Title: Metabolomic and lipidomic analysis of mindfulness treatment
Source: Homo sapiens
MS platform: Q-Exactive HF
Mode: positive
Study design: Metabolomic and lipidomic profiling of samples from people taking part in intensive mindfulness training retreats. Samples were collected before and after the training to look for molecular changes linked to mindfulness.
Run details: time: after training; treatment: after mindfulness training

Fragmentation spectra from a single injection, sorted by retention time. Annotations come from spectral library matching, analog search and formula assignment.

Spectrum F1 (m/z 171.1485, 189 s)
intense (above 25% of base peak) at m/z 72.0449 [C3H6NO+ loss of C6H13N] 89.0713 [C3H9N2O+ loss of C6H10] 171.1489 [precursor].
moderate (5-25%) at m/z 83.0860 [C6H11+ loss of C3H8N2O].
faint (below 5%) at m/z 55.0549 [C4H7+ loss of C5H12N2O] 154.1223 [C9H16NO+ loss of NH3].
-> C9H19N2O+; most likely C9H18N2O as [M+H]+. No structure assigned. (p = 0.90).
Chance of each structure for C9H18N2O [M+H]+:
3-Cyclohexyl-1,1-dimethylurea, CN(C)C(=O)NC1CCCCC1: 0.28
none of these: 0.72

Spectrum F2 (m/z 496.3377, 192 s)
intense (above 25% of base peak) at m/z 86.0968 [C5H12N+] 104.1072 [C5H14NO+] 184.0730 [C5H15NO4P+] 496.3389 [precursor].
moderate (5-25%) at m/z 60.0814 [C3H10N+] 124.9998 [C2H6O4P+] 478.3281 [C24H49NO6P+ loss of H2O].
-> Lipid: LPC 16:0 (C24H50NO7P, [M+H]+).

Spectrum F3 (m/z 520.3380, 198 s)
intense (above 25% of base peak) at m/z 86.0968 [C5H12N+] 104.1072 [C5H14NO+] 184.0730 [C5H15NO4P+] 520.3381 [precursor].
moderate (5-25%) at m/z 60.0815 [C3H10N+] 89.0603 124.9998 [C2H6O4P+] 502.3266.
-> LPC 18:2, C26H50NO7P, [M+H]+; lysophosphatidylcholine by its class-specific fragments.

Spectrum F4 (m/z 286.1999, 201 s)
intense (above 25% of base peak) at m/z 85.0288 [C4H5O2+] 286.2005 [precursor].
moderate (5-25%) at m/z 60.0814 [C3H10N+] 227.1272 [C12H19O4+ loss of C3H9N].
faint (below 5%) at m/z 97.1014 [C7H13+ loss of C8H15NO4].
-> Composition C15H28NO4+; not identified further. Likely class: Fatty Acyls. (p = 1.00)

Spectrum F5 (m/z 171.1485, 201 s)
intense (above 25% of base peak) at m/z 72.0449 [C3H6NO+ loss of C6H13N] 89.0713 [C3H9N2O+ loss of C6H10] 171.1488 [precursor].
moderate (5-25%) at m/z 83.0859 [C6H11+ loss of C3H8N2O].
faint (below 5%) at m/z 55.0549 [C4H7+ loss of C5H12N2O].
-> C9H19N2O+; most likely C9H18N2O as [M+H]+. No structure assigned. (p = 0.91).
Chance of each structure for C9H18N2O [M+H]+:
3-Cyclohexyl-1,1-dimethylurea, CN(C)C(=O)NC1CCCCC1: 0.28
none of these: 0.72

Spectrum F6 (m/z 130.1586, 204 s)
intense (above 25% of base peak) at m/z 57.0706 [C4H9+ loss of C4H11N] 74.0970 [C4H12N+ loss of C4H8] 130.1589 [precursor].
-> Composition C8H20N+; not identified further. Likely class: Organonitrogen compounds. (p = 1.00)

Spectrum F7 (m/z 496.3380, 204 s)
intense (above 25% of base peak) at m/z 104.1072 [C5H14NO+] 184.0730 [C5H15NO4P+] 496.3389 [precursor].
moderate (5-25%) at m/z 60.0815 [C3H10N+] 86.0969 [C5H12N+] 124.9998 [C2H6O4P+] 478.3277 [C24H49NO6P+ loss of H2O].
-> Lipid: LPC 16:0 (C24H50NO7P, [M+H]+).

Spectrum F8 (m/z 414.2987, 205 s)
intense (above 25% of base peak) at m/z 414.2993 [precursor].
moderate (5-25%) at m/z 76.0398 [C2H6NO2+] 81.0704 [C6H9+] 95.0861 [C7H11+] 103.0391 [C4H7O3+] 119.0856 [C9H11+] 133.1012 [C10H13+] 135.1165 [C10H15+] 158.0810 [C7H12NO3+] 161.1319 [C12H17+] 201.1633 [C15H21+] 215.1792 [C16H23+ loss of C10H17NO3] 321.2574 [C24H33+ loss of C2H7NO3] 339.2683 [C24H35O+ loss of C2H5NO2].
-> Composition C26H40NO3+; not identified further. Likely class: Steroids and steroid derivatives. (p = 1.00)

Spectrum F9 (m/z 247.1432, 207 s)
intense (above 25% of base peak) at m/z 60.0815 [C3H10N+ protonated trimethylamine] 146.0598 [C9H8NO+ loss of C5H11NO] 188.0703 [C11H10NO2+ loss of C3H9N].
moderate (5-25%) at m/z 118.0651 [C8H8N+ (*c1c[nH]c2ccccc12)] 144.0807 [C10H10N+ loss of C4H9NO2].
faint (below 5%) at m/z 104.9926 247.1436 [precursor].
-> Hypaphorine, C14H18N2O2, [M+H]+, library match (level 2). SMILES C[N+](C)(C)C(Cc1c[nH]c2ccccc12)C(=O)[O-]. Belongs to Organic acids and derivatives > Carboxylic acids and derivatives.

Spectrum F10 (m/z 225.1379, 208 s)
intense (above 25% of base peak) at m/z 225.1383 [precursor].
moderate (5-25%) at m/z 132.0806 [C9H10N+ loss of C6H7N] 166.0648 [C12H8N+ loss of C3H9N] 169.0882 [C12H11N+•] 183.0912 [C12H11N2+ loss of C3H6].
faint (below 5%) at m/z 184.1109 208.1121 [C15H14N+ loss of NH3] 210.1147 [C14H14N2+•] 210.2134.
-> C15H17N2+; most likely C15H16N2 as [M+H]+. No structure assigned. (p = 0.89)

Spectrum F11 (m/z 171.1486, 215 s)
intense (above 25% of base peak) at m/z 72.0449 [C3H6NO+ loss of C6H13N] 89.0713 [C3H9N2O+ loss of C6H10] 171.1489 [precursor].
moderate (5-25%) at m/z 83.0860 [C6H11+ loss of C3H8N2O].
faint (below 5%) at m/z 55.0550 [C4H7+ loss of C5H12N2O].
-> C9H19N2O+; most likely C9H18N2O as [M+H]+. No structure assigned. (p = 0.91).
Chance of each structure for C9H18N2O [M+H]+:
3-Cyclohexyl-1,1-dimethylurea, CN(C)C(=O)NC1CCCCC1: 0.28
none of these: 0.72

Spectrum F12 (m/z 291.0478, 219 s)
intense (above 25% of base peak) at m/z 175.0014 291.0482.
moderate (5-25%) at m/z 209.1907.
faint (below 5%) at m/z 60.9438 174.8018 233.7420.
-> Not annotated.
